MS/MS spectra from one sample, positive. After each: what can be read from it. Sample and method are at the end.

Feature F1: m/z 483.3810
95.086 [0.122] <C7H11+>; 105.072 [0.036];
107.086 [0.035]; 109.101 [0.263] <C8H13+>;
119.086 [0.045] <C9H11+>; 121.102 [0.039];
123.116 [0.095]; 133.104 [0.034];
135.116 [0.092]; 137.132 [0.073] <C10H17+>;
147.117 [0.067] <C11H15+>; 149.131 [0.134];
151.147 [0.041]; 159.115 [0.056];
161.131 [0.137]; 163.147 [0.143];
175.146 [0.102]; 177.164 [0.094] <C13H21+>;
187.147 [0.036]; 189.163 [0.122] <C14H21+>;
191.178 [0.648]; 192.182 [0.043];
203.179 [0.138] <C15H23+>; 205.193 [0.131];
215.177 [0.050]; 217.193 [0.109];
219.209 [0.218]; 245.223 [0.038];
285.255 [0.038]; 365.318 [0.051];
409.381 [1.000]; 409.445 [0.048];
423.357 [0.047] <C28H48NaO+ (loss of C2H4O2)>; 425.375 [0.034];
469.402 [0.454]; 483.381 [0.599] <precursor>
The ion is C30H52NaO3+. This ion alone may not settle the call. (p = 0.93). Elutes at 804 s.

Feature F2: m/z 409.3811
81.071 [0.050] <C6H9+>; 95.086 [0.143] <C7H11+>;
107.087 [0.054] <C8H11+>; 109.101 [0.224] <C8H13+>;
111.116 [0.028] <C8H15+>; 119.086 [0.033] <C9H11+>;
121.101 [0.076] <C9H13+>; 123.116 [0.126] <C9H15+>;
135.116 [0.136] <C10H15+>; 137.132 [0.092] <C10H17+>;
147.115 [0.052] <C11H15+>; 149.132 [0.229] <C11H17+>;
150.137 [0.031]; 151.145 [0.030];
161.131 [0.054] <C12H17+>; 163.147 [0.186] <C12H19+>;
175.147 [0.032] <C13H19+>; 177.162 [0.062] <C13H21+>;
189.163 [0.090] <C14H21+>; 191.178 [0.534] <C14H23+>;
192.182 [0.083]; 203.178 [0.175] <C15H23+>;
205.193 [0.272] <C15H25+>; 206.197 [0.036];
217.194 [0.257] <C16H25+ (loss of C14H24)>; 218.196 [0.048];
219.209 [0.160] <C16H27+ (loss of C14H22)>; 220.212 [0.033];
231.210 [0.047] <C17H27+ (loss of C13H22)>; 245.225 [0.028] <C18H29+ (loss of C12H20)>;
257.225 [0.049] <C19H29+ (loss of C11H20)>; 259.240 [0.028] <C19H31+ (loss of C11H18)>;
271.239 [0.056] <C20H31+ (loss of C10H18)>; 299.272 [0.041] <C22H35+ (loss of C8H14)>;
407.361 [0.029]; 409.381 [1.000] <precursor>
The ion is C30H49+. (p = 1.00). Elutes at 803 s.

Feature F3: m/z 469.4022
95.086 [0.136] <C7H11+>; 107.086 [0.065] <C8H11+>;
109.101 [0.190] <C8H13+>; 119.085 [0.050] <C9H11+>;
121.101 [0.075] <C9H13+>; 123.116 [0.141] <C9H15+>;
133.100 [0.038]; 135.116 [0.143] <C10H15+>;
137.131 [0.073] <C10H17+>; 147.117 [0.080] <C11H15+>;
149.132 [0.260] <C11H17+>; 161.131 [0.078] <C12H17+>;
163.148 [0.261] <C12H19+>; 175.147 [0.046] <C13H19+>;
177.163 [0.057] <C13H21+>; 187.147 [0.046] <C14H19+>;
189.163 [0.202] <C14H21+>; 191.178 [1.000] <C14H23+>;
192.181 [0.154]; 193.192 [0.045];
201.163 [0.036]; 203.178 [0.243] <C15H23+>;
205.193 [0.236] <C15H25+>; 206.198 [0.045];
215.178 [0.061] <C16H23+>; 217.193 [0.253] <C16H25+>;
218.197 [0.049]; 219.209 [0.520] <C16H27+>;
220.213 [0.101]; 249.183 [0.060] <C16H25O2+>;
407.366 [0.053] <C30H47+ (loss of C2H6O2)>; 409.381 [0.875] <C30H49+ (loss of C2H4O2)>;
410.385 [0.320]; 411.389 [0.054];
467.385 [0.072]; 469.403 [0.667] <precursor>
The ion is C32H53O2+. Class: Prenol lipids. (p = 0.99). Elutes at 805 s.

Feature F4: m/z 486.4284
81.072 [0.028]; 95.086 [0.085] <C7H11+>;
107.086 [0.039]; 109.102 [0.188] <C8H13+>;
123.117 [0.061] <C9H15+>; 135.117 [0.100] <C10H15+>;
137.131 [0.074] <C10H17+>; 149.131 [0.118] <C11H17+>;
161.131 [0.048] <C12H17+>; 163.148 [0.141] <C12H19+>;
175.147 [0.030]; 177.162 [0.058] <C13H21+>;
189.162 [0.085] <C14H21+>; 191.178 [0.602] <C14H23+>;
192.182 [0.107]; 203.179 [0.097] <C15H23+>;
205.194 [0.127] <C15H25+>; 217.193 [0.143] <C16H25+>;
218.196 [0.033]; 219.209 [0.275] <C16H27+>;
220.211 [0.045]; 231.208 [0.027];
245.225 [0.028]; 257.225 [0.047] <C19H29+>;
259.239 [0.029]; 271.241 [0.043] <C20H31+>;
273.257 [0.042] <C20H33+>; 353.318 [0.032];
409.381 [1.000] <C30H49+ (loss of C2H7NO2)>; 409.436 [0.058];
410.385 [0.360]; 411.388 [0.051];
469.403 [0.486] <C32H53O2+ (loss of NH3)>; 470.406 [0.158];
484.383 [0.047]; 486.428 [0.121] <precursor>
C32H56NO2+; most likely C32H52O2 as [M+NH4]+. No structure assigned. Class: Prenol lipids. (p = 0.92). Elutes at 803 s.
Structure candidates for C32H52O2 [M+NH4]+, most likely first: lupeol acetate, C=C(C)C1CCC2(C)CCC3(C)C(CCC4C5(C)CCC(OC(C)=O)C(C)(C)C5CCC43C)C12: 0.19; taraxasterol acetate, C=C1CCC2(C)CCC3(C)C(CCC4C5(C)CCC(OC(C)=O)C(C)(C)C5CCC43C)C2C1C: 0.12; Germanicol acetate, CC(=O)OC1CCC2(C)C(CCC3(C)C2CCC2C4=CC(C)(C)CCC4(C)CCC23C)C1(C)C: 0.09; something else: 0.60

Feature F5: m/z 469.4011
95.088 [0.189]; 107.085 [0.043] <C8H11+>;
109.102 [0.207] <C8H13+>; 119.087 [0.044] <C9H11+>;
121.102 [0.120] <C9H13+>; 123.118 [0.144] <C9H15+>;
135.116 [0.094] <C10H15+>; 137.130 [0.069];
147.117 [0.073] <C11H15+>; 149.131 [0.190] <C11H17+>;
150.133 [0.039]; 161.133 [0.097] <C12H17+>;
163.146 [0.294] <C12H19+>; 173.129 [0.040];
175.150 [0.038]; 177.158 [0.077];
187.147 [0.042] <C14H19+>; 189.161 [0.215] <C14H21+>;
191.178 [1.000] <C14H23+>; 192.182 [0.125];
193.196 [0.053] <C14H25+>; 203.177 [0.284] <C15H23+>;
205.192 [0.183] <C15H25+>; 215.178 [0.092] <C16H23+>;
217.194 [0.266] <C16H25+>; 218.195 [0.050];
219.209 [0.440] <C16H27+>; 220.211 [0.060];
231.212 [0.047] <C17H27+>; 270.244 [0.047];
407.366 [0.180] <C30H47+ (loss of C2H6O2)>; 408.364 [0.076];
409.382 [0.812] <C30H49+ (loss of C2H4O2)>; 410.384 [0.242];
467.387 [0.330]; 469.403 [0.552] <precursor>
The ion is C32H53O2+. Class: Prenol lipids. (p = 0.99). Elutes at 801 s.

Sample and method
Species: Euphorbia milii
Instrument: Maxis II q-TOF
Preparation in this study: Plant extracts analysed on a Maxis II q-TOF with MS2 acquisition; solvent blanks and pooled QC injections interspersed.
Material: stem
Data set: Various plant parts
